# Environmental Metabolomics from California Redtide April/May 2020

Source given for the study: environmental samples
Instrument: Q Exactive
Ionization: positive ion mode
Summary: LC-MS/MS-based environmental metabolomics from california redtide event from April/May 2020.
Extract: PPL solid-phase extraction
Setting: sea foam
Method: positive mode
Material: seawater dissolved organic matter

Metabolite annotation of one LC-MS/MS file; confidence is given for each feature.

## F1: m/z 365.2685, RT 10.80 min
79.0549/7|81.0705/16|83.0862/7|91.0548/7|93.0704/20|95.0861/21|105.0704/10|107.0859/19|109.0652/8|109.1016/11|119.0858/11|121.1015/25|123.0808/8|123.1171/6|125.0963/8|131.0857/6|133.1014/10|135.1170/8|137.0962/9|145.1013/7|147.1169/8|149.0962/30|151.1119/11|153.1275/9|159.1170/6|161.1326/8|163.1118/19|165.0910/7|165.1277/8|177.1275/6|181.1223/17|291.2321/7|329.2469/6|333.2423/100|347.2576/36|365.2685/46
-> Likely formula C22H36O4 ([M+H]+, ion C22H37O4+). (p = 0.93).
Peak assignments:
  79.0549: C6H7+
  81.0705: C6H9+
  83.0862: C6H11+
  91.0548: C7H7+
  93.0704: C7H9+
  95.0861: C7H11+
  105.0704: C8H9+
  107.0859: C8H11+
  109.0652: C7H9O+
  109.1016: C8H13+
  119.0858: C9H11+
  123.1171: C9H15+
  125.0963: C8H13O+
  135.1170: C10H15+
  137.0962: C9H13O+
  147.1169: C11H15+
  149.0962: C10H13O+
  151.1119: C10H15O+
  153.1275: C10H17O+
  159.1170: C12H15+
  161.1326: C12H17+
  163.1118: C11H15O+
  165.0910: C10H13O2+
  165.1277: C11H17O+
  177.1275: C12H17O+
  181.1223: C11H17O2+
  291.2321: C19H31O2+
  329.2469: C22H33O2+
  333.2423: C21H33O3+
  347.2576: C22H35O3+
  365.2685: C22H37O4+ precursor

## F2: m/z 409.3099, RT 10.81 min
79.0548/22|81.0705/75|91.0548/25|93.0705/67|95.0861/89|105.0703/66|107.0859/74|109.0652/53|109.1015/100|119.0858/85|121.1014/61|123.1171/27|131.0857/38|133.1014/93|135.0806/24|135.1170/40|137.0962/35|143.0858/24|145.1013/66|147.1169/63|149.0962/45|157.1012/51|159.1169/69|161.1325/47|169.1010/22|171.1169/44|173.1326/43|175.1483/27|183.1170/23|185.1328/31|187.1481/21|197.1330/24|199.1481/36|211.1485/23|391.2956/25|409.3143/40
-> Ion formula C28H41O2+; adduct and structure open. (p = 0.98).
Peak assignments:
  79.0548: C6H7+
  81.0705: C6H9+
  91.0548: C7H7+
  93.0705: C7H9+
  95.0861: C7H11+
  105.0703: C8H9+
  107.0859: C8H11+
  109.0652: C7H9O+
  109.1015: C8H13+
  119.0858: C9H11+
  123.1171: C9H15+
  135.0806: C9H11O+
  135.1170: C10H15+
  137.0962: C9H13O+
  143.0858: C11H11+
  147.1169: C11H15+
  149.0962: C10H13O+
  157.1012: C12H13+
  159.1169: C12H15+
  161.1325: C12H17+
  169.1010: C13H13+
  171.1169: C13H15+
  173.1326: C13H17+
  175.1483: C13H19+
  183.1170: C14H15+
  185.1328: C14H17+
  187.1481: C14H19+
  197.1330: C15H17+
  199.1481: C15H19+
  211.1485: C16H19+
  409.3143: C28H41O2+ precursor

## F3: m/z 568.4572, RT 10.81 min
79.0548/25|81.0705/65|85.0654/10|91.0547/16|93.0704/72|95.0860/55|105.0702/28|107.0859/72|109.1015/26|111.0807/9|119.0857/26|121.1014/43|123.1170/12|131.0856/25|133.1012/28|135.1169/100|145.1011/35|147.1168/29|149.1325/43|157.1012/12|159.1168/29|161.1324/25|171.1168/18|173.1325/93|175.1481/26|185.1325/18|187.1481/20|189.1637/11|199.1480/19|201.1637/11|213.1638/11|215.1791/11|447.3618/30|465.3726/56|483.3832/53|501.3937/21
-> Likely formula C33H58O6 ([M+NH4]+, ion C33H62NO6+). (p = 0.81).
Peak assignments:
  79.0548: C6H7+
  81.0705: C6H9+
  85.0654: C5H9O+
  91.0547: C7H7+
  93.0704: C7H9+
  95.0860: C7H11+
  105.0702: C8H9+
  107.0859: C8H11+
  109.1015: C8H13+
  111.0807: C7H11O+
  119.0857: C9H11+
  123.1170: C9H15+
  135.1169: C10H15+
  147.1168: C11H15+
  149.1325: C11H17+
  157.1012: C12H13+
  159.1168: C12H15+
  161.1324: C12H17+
  171.1168: C13H15+
  173.1325: C13H17+
  175.1481: C13H19+
  185.1325: C14H17+
  187.1481: C14H19+
  189.1637: C14H21+
  199.1480: C15H19+
  201.1637: C15H21+
  213.1638: C16H21+
  215.1791: C16H23+
  465.3726: C32H49O2+
  483.3832: C32H51O3+
  501.3937: C32H53O4+

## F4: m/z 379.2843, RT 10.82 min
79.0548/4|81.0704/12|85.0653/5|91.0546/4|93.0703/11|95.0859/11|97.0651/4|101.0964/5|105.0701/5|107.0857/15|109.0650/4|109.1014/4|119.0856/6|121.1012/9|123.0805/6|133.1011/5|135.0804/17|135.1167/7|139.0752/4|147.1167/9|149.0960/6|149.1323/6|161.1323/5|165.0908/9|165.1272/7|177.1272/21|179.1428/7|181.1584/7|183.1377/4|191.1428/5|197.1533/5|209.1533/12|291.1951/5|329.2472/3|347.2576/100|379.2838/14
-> Ion formula C23H39O4+; adduct and structure open. (p = 0.99).
Peak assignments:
  79.0548: C6H7+
  81.0704: C6H9+
  85.0653: C5H9O+
  91.0546: C7H7+
  93.0703: C7H9+
  95.0859: C7H11+
  101.0964: C6H13O+
  105.0701: C8H9+
  107.0857: C8H11+
  109.0650: C7H9O+
  119.0856: C9H11+
  135.0804: C9H11O+
  135.1167: C10H15+
  147.1167: C11H15+
  149.0960: C10H13O+
  149.1323: C11H17+
  161.1323: C12H17+
  165.0908: C10H13O2+
  165.1272: C11H17O+
  177.1272: C12H17O+
  179.1428: C12H19O+
  181.1584: C12H21O+
  183.1377: C11H19O2+
  191.1428: C13H19O+
  197.1533: C12H21O2+
  209.1533: C13H21O2+
  291.1951: C18H27O3+
  347.2576: C22H35O3+
  379.2838: C23H39O4+ precursor

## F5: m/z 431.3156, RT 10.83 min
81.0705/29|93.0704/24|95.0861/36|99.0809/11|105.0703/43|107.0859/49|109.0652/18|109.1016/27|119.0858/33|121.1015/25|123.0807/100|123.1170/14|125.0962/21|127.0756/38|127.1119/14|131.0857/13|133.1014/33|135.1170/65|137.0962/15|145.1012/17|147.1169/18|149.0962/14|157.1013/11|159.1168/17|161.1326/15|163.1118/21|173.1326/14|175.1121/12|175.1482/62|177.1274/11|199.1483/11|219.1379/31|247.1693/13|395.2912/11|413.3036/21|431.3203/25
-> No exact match. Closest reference: ChenoDeoxyCholic acid, CC(CCC(=O)O)C1CCC2C3C(O)CC4CC(O)CCC4(C)C3CCC12C ([M+H-H2O]+ 375.2894), shifted by +56.0262 (+C3H4O). (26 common, 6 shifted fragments) That gives C27H43O4+. The scaffold is a hypothesis.
Peak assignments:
  81.0705: C6H9+
  93.0704: C7H9+
  95.0861: C7H11+
  105.0703: C8H9+
  107.0859: C8H11+
  109.1016: C8H13+
  119.0858: C9H11+
  123.1170: C9H15+
  125.0962: C8H13O+
  135.1170: C10H15+
  137.0962: C9H13O+
  147.1169: C11H15+
  149.0962: C10H13O+
  157.1013: C12H13+
  159.1168: C12H15+
  161.1326: C12H17+
  163.1118: C11H15O+
  173.1326: C13H17+
  175.1121: C12H15O+
  175.1482: C13H19+
  177.1274: C12H17O+
  219.1379: C14H19O2+
  247.1693: C16H23O2+
  431.3203: C27H43O4+ precursor

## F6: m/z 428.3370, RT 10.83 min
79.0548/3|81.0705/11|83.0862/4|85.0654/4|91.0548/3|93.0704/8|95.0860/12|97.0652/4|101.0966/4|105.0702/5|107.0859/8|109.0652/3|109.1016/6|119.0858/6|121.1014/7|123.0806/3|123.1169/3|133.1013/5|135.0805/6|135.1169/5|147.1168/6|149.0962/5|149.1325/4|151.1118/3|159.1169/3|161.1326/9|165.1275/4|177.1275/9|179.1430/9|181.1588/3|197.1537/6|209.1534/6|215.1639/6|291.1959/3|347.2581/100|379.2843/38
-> Ion formula C24H46NO5+; adduct and structure open. (p = 0.99).
Peak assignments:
  81.0705: C6H9+
  93.0704: C7H9+
  95.0860: C7H11+
  105.0702: C8H9+
  107.0859: C8H11+
  109.1016: C8H13+
  119.0858: C9H11+
  135.0805: C9H11O+
  135.1169: C10H15+
  147.1168: C11H15+
  149.0962: C10H13O+
  161.1326: C12H17+
  177.1275: C12H17O+
  179.1430: C12H19O+
  197.1537: C12H21O2+
  209.1534: C13H21O2+
  215.1639: C12H23O3+
  347.2581: C22H35O3+
  379.2843: C23H39O4+

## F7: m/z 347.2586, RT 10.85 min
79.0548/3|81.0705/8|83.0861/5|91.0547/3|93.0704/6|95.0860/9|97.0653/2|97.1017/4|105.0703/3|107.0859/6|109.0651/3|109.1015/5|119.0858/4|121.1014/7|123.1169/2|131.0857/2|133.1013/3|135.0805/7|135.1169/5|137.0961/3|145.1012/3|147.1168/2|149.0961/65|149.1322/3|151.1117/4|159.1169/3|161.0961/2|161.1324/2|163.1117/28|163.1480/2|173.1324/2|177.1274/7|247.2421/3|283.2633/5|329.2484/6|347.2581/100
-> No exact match. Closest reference: FA 18:3;O2 ([M+H-H2O]+ 293.2111), shifted by +54.0470 (+C4H6). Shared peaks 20, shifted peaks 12. That gives C22H35O3+. Treat the relationship as a lead only. Possibly an in-source product of F1.
Peak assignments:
  79.0548: C6H7+
  81.0705: C6H9+
  83.0861: C6H11+
  91.0547: C7H7+
  93.0704: C7H9+
  95.0860: C7H11+
  97.0653: C6H9O+
  97.1017: C7H13+
  105.0703: C8H9+
  107.0859: C8H11+
  109.0651: C7H9O+
  109.1015: C8H13+
  119.0858: C9H11+
  123.1169: C9H15+
  135.0805: C9H11O+
  135.1169: C10H15+
  137.0961: C9H13O+
  147.1168: C11H15+
  149.0961: C10H13O+
  149.1322: C11H17+
  151.1117: C10H15O+
  159.1169: C12H15+
  161.0961: C11H13O+
  161.1324: C12H17+
  163.1117: C11H15O+
  163.1480: C12H19+
  173.1324: C13H17+
  177.1274: C12H17O+
  329.2484: C22H33O2+
  347.2581: C22H35O3+ precursor

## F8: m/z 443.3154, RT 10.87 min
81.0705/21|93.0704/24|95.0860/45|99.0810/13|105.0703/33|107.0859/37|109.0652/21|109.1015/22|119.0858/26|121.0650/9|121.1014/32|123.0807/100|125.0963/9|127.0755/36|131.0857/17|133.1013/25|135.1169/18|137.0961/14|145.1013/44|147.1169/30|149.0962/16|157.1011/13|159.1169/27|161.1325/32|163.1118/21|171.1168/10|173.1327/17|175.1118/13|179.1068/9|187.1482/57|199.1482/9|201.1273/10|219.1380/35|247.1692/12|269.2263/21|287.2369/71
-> Ion formula C28H43O4+; adduct and structure open. (p = 1.00).
Peak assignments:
  81.0705: C6H9+
  93.0704: C7H9+
  95.0860: C7H11+
  99.0810: C6H11O+
  105.0703: C8H9+
  107.0859: C8H11+
  109.0652: C7H9O+
  109.1015: C8H13+
  119.0858: C9H11+
  121.0650: C8H9O+
  125.0963: C8H13O+
  127.0755: C7H11O2+
  135.1169: C10H15+
  137.0961: C9H13O+
  147.1169: C11H15+
  149.0962: C10H13O+
  157.1011: C12H13+
  159.1169: C12H15+
  161.1325: C12H17+
  163.1118: C11H15O+
  171.1168: C13H15+
  173.1327: C13H17+
  175.1118: C12H15O+
  179.1068: C11H15O2+
  187.1482: C14H19+
  199.1482: C15H19+
  201.1273: C14H17O+
  219.1380: C14H19O2+
  247.1692: C16H23O2+
  269.2263: C20H29+
  287.2369: C20H31O+

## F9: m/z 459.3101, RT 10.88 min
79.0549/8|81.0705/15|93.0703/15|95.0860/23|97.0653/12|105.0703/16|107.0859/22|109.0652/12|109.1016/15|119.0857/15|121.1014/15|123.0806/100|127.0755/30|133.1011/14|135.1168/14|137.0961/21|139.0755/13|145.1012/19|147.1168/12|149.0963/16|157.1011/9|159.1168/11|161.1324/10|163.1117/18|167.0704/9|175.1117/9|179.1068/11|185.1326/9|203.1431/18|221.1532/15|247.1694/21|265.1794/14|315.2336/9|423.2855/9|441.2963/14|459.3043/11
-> Ion formula C28H43O5+; adduct and structure open. (p = 1.00).
Peak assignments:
  79.0549: C6H7+
  81.0705: C6H9+
  93.0703: C7H9+
  95.0860: C7H11+
  97.0653: C6H9O+
  105.0703: C8H9+
  107.0859: C8H11+
  109.0652: C7H9O+
  109.1016: C8H13+
  119.0857: C9H11+
  127.0755: C7H11O2+
  135.1168: C10H15+
  137.0961: C9H13O+
  139.0755: C8H11O2+
  147.1168: C11H15+
  149.0963: C10H13O+
  157.1011: C12H13+
  159.1168: C12H15+
  161.1324: C12H17+
  163.1117: C11H15O+
  167.0704: C9H11O3+
  175.1117: C12H15O+
  179.1068: C11H15O2+
  185.1326: C14H17+
  203.1431: C14H19O+
  221.1532: C14H21O2+
  247.1694: C16H23O2+
  265.1794: C16H25O3+

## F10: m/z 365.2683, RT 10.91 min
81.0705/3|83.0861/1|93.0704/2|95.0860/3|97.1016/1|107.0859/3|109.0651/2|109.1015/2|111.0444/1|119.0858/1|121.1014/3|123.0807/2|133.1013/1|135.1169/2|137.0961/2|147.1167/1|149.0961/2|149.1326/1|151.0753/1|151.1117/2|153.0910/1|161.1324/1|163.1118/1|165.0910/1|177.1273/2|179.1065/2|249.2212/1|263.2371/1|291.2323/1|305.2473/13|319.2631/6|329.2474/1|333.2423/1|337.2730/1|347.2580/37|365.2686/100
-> Ion formula C22H37O4+; adduct and structure open. (p = 0.99).
Peak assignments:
  81.0705: C6H9+
  93.0704: C7H9+
  95.0860: C7H11+
  107.0859: C8H11+
  109.0651: C7H9O+
  109.1015: C8H13+
  135.1169: C10H15+
  137.0961: C9H13O+
  149.0961: C10H13O+
  151.1117: C10H15O+
  177.1273: C12H17O+
  179.1065: C11H15O2+
  305.2473: C20H33O2+
  319.2631: C21H35O2+
  347.2580: C22H35O3+
  365.2686: C22H37O4+ precursor

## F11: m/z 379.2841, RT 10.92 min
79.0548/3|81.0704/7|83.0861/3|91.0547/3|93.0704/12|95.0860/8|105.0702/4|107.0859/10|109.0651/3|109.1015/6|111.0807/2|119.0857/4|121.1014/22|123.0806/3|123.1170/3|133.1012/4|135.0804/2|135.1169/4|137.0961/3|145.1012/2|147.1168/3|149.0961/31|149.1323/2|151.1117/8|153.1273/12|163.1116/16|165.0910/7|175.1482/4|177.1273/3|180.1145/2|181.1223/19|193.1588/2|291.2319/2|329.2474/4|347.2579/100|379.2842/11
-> Ion formula C23H39O4+; adduct and structure open. (p = 0.99).
Peak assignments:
  81.0704: C6H9+
  93.0704: C7H9+
  95.0860: C7H11+
  105.0702: C8H9+
  107.0859: C8H11+
  109.1015: C8H13+
  119.0857: C9H11+
  135.1169: C10H15+
  149.0961: C10H13O+
  151.1117: C10H15O+
  153.1273: C10H17O+
  163.1116: C11H15O+
  165.0910: C10H13O2+
  181.1223: C11H17O2+
  347.2579: C22H35O3+
  379.2842: C23H39O4+ precursor

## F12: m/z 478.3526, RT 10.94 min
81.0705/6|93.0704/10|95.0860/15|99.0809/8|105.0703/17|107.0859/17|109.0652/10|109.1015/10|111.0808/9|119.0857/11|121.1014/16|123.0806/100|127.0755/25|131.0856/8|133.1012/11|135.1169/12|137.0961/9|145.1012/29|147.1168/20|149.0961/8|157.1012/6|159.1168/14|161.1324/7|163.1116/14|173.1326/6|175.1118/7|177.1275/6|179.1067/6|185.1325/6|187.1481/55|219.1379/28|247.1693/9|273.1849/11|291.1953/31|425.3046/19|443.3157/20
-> Likely formula C28H44O5 ([M+NH4]+, ion C28H48NO5+). (p = 0.94).
Peak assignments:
  81.0705: C6H9+
  93.0704: C7H9+
  95.0860: C7H11+
  99.0809: C6H11O+
  105.0703: C8H9+
  107.0859: C8H11+
  109.0652: C7H9O+
  109.1015: C8H13+
  111.0808: C7H11O+
  119.0857: C9H11+
  127.0755: C7H11O2+
  135.1169: C10H15+
  137.0961: C9H13O+
  147.1168: C11H15+
  149.0961: C10H13O+
  157.1012: C12H13+
  159.1168: C12H15+
  161.1324: C12H17+
  163.1116: C11H15O+
  173.1326: C13H17+
  175.1118: C12H15O+
  177.1275: C12H17O+
  179.1067: C11H15O2+
  185.1325: C14H17+
  187.1481: C14H19+
  219.1379: C14H19O2+
  247.1693: C16H23O2+
  273.1849: C18H25O2+
  291.1953: C18H27O3+
  425.3046: C28H41O3+
  443.3157: C28H43O4+

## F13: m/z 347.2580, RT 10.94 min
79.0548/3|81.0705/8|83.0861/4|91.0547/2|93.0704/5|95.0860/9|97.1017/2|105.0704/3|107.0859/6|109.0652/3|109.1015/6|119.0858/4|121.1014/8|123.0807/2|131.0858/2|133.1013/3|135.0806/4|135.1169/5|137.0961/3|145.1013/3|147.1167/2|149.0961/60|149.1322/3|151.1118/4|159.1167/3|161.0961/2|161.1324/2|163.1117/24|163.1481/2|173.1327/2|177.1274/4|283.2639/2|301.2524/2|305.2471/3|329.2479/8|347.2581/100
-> Ion formula C22H35O3+; adduct and structure open. (p = 1.00).
Peak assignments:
  79.0548: C6H7+
  81.0705: C6H9+
  83.0861: C6H11+
  91.0547: C7H7+
  93.0704: C7H9+
  95.0860: C7H11+
  105.0704: C8H9+
  107.0859: C8H11+
  109.0652: C7H9O+
  109.1015: C8H13+
  119.0858: C9H11+
  135.0806: C9H11O+
  135.1169: C10H15+
  137.0961: C9H13O+
  147.1167: C11H15+
  149.0961: C10H13O+
  149.1322: C11H17+
  151.1118: C10H15O+
  159.1167: C12H15+
  163.1117: C11H15O+
  177.1274: C12H17O+
  305.2471: C20H33O2+
  329.2479: C22H33O2+
  347.2581: C22H35O3+ precursor

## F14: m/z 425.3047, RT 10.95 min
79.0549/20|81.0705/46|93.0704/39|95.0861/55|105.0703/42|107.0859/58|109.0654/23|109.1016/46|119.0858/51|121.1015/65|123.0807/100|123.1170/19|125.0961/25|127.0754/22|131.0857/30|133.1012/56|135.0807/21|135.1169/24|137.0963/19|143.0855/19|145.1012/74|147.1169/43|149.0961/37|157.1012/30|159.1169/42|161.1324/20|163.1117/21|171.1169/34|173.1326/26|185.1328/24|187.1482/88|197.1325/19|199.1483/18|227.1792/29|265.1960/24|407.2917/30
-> Ion formula C28H41O3+; adduct and structure open. (p = 1.00).
Peak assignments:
  79.0549: C6H7+
  81.0705: C6H9+
  93.0704: C7H9+
  95.0861: C7H11+
  105.0703: C8H9+
  107.0859: C8H11+
  109.0654: C7H9O+
  109.1016: C8H13+
  119.0858: C9H11+
  123.1170: C9H15+
  125.0961: C8H13O+
  127.0754: C7H11O2+
  135.0807: C9H11O+
  135.1169: C10H15+
  137.0963: C9H13O+
  143.0855: C11H11+
  147.1169: C11H15+
  149.0961: C10H13O+
  157.1012: C12H13+
  159.1169: C12H15+
  161.1324: C12H17+
  163.1117: C11H15O+
  171.1169: C13H15+
  173.1326: C13H17+
  185.1328: C14H17+
  187.1482: C14H19+
  197.1325: C15H17+
  199.1483: C15H19+
  227.1792: C17H23+
  265.1960: C20H25+

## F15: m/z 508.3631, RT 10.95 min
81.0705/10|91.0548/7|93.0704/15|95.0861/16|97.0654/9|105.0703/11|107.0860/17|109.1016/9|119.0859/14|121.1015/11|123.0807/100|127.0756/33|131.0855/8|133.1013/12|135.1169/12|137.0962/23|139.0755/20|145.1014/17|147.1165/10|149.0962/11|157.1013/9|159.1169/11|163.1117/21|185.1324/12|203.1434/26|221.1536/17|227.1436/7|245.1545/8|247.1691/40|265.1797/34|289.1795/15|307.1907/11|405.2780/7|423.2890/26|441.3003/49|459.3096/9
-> Ion formula C29H50NO6+; adduct and structure open. (p = 0.94).
Peak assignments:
  81.0705: C6H9+
  91.0548: C7H7+
  93.0704: C7H9+
  95.0861: C7H11+
  97.0654: C6H9O+
  105.0703: C8H9+
  107.0860: C8H11+
  109.1016: C8H13+
  119.0859: C9H11+
  127.0756: C7H11O2+
  135.1169: C10H15+
  137.0962: C9H13O+
  139.0755: C8H11O2+
  147.1165: C11H15+
  149.0962: C10H13O+
  157.1013: C12H13+
  159.1169: C12H15+
  163.1117: C11H15O+
  185.1324: C14H17+
  203.1434: C14H19O+
  221.1536: C14H21O2+
  227.1436: C16H19O+
  245.1545: C16H21O2+
  247.1691: C16H23O2+
  265.1797: C16H25O3+
  289.1795: C18H25O3+
  307.1907: C18H27O4+
  405.2780: C28H37O2+
  423.2890: C28H39O3+
  441.3003: C28H41O4+
  459.3096: C28H43O5+

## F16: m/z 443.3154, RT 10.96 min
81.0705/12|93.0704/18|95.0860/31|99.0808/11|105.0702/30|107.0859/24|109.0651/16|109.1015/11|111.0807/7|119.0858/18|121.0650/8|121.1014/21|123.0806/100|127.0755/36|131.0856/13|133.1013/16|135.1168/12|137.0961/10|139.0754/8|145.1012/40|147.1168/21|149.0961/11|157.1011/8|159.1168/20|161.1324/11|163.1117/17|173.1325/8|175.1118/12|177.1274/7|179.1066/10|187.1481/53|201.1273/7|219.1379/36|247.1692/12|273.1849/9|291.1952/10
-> Ion formula C28H43O4+; adduct and structure open. (p = 1.00).
Peak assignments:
  81.0705: C6H9+
  93.0704: C7H9+
  95.0860: C7H11+
  99.0808: C6H11O+
  105.0702: C8H9+
  107.0859: C8H11+
  109.0651: C7H9O+
  109.1015: C8H13+
  111.0807: C7H11O+
  119.0858: C9H11+
  121.0650: C8H9O+
  127.0755: C7H11O2+
  135.1168: C10H15+
  137.0961: C9H13O+
  139.0754: C8H11O2+
  147.1168: C11H15+
  149.0961: C10H13O+
  157.1011: C12H13+
  159.1168: C12H15+
  161.1324: C12H17+
  163.1117: C11H15O+
  173.1325: C13H17+
  175.1118: C12H15O+
  177.1274: C12H17O+
  179.1066: C11H15O2+
  187.1481: C14H19+
  201.1273: C14H17O+
  219.1379: C14H19O2+
  247.1692: C16H23O2+
  273.1849: C18H25O2+
  291.1952: C18H27O3+

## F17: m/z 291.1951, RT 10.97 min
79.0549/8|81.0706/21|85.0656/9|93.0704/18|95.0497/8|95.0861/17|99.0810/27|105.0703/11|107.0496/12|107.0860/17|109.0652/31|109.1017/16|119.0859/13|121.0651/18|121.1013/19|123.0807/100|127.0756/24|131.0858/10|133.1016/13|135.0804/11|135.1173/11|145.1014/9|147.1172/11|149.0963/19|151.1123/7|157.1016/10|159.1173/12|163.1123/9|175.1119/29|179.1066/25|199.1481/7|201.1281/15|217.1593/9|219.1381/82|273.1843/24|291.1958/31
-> Ion formula C18H27O3+; adduct and structure open. (p = 1.00) Possibly an in-source product of F12.
Peak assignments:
  79.0549: C6H7+
  81.0706: C6H9+
  85.0656: C5H9O+
  93.0704: C7H9+
  95.0497: C6H7O+
  95.0861: C7H11+
  99.0810: C6H11O+
  105.0703: C8H9+
  107.0496: C7H7O+
  107.0860: C8H11+
  109.0652: C7H9O+
  109.1017: C8H13+
  119.0859: C9H11+
  121.0651: C8H9O+
  127.0756: C7H11O2+
  135.0804: C9H11O+
  135.1173: C10H15+
  147.1172: C11H15+
  149.0963: C10H13O+
  151.1123: C10H15O+
  157.1016: C12H13+
  159.1173: C12H15+
  163.1123: C11H15O+
  175.1119: C12H15O+
  179.1066: C11H15O2+
  199.1481: C15H19+
  201.1281: C14H17O+
  217.1593: C15H21O+
  219.1381: C14H19O2+
  273.1843: C18H25O2+
  291.1958: C18H27O3+ precursor

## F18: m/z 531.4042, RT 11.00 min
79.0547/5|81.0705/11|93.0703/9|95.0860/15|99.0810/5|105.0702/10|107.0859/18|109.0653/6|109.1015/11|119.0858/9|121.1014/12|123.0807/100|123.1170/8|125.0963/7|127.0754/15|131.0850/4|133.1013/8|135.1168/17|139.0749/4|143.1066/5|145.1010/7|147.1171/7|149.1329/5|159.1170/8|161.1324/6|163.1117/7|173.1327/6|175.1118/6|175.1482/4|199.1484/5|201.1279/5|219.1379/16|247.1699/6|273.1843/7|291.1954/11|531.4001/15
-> Ion formula C33H55O5+; adduct and structure open. (p = 0.99).
Peak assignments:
  79.0547: C6H7+
  81.0705: C6H9+
  93.0703: C7H9+
  95.0860: C7H11+
  99.0810: C6H11O+
  105.0702: C8H9+
  107.0859: C8H11+
  109.0653: C7H9O+
  109.1015: C8H13+
  119.0858: C9H11+
  123.1170: C9H15+
  125.0963: C8H13O+
  127.0754: C7H11O2+
  135.1168: C10H15+
  139.0749: C8H11O2+
  143.1066: C8H15O2+
  147.1171: C11H15+
  149.1329: C11H17+
  159.1170: C12H15+
  161.1324: C12H17+
  163.1117: C11H15O+
  173.1327: C13H17+
  175.1118: C12H15O+
  175.1482: C13H19+
  199.1484: C15H19+
  201.1279: C14H17O+
  219.1379: C14H19O2+
  247.1699: C16H23O2+
  273.1843: C18H25O2+
  291.1954: C18H27O3+
  531.4001: C33H55O5+ precursor
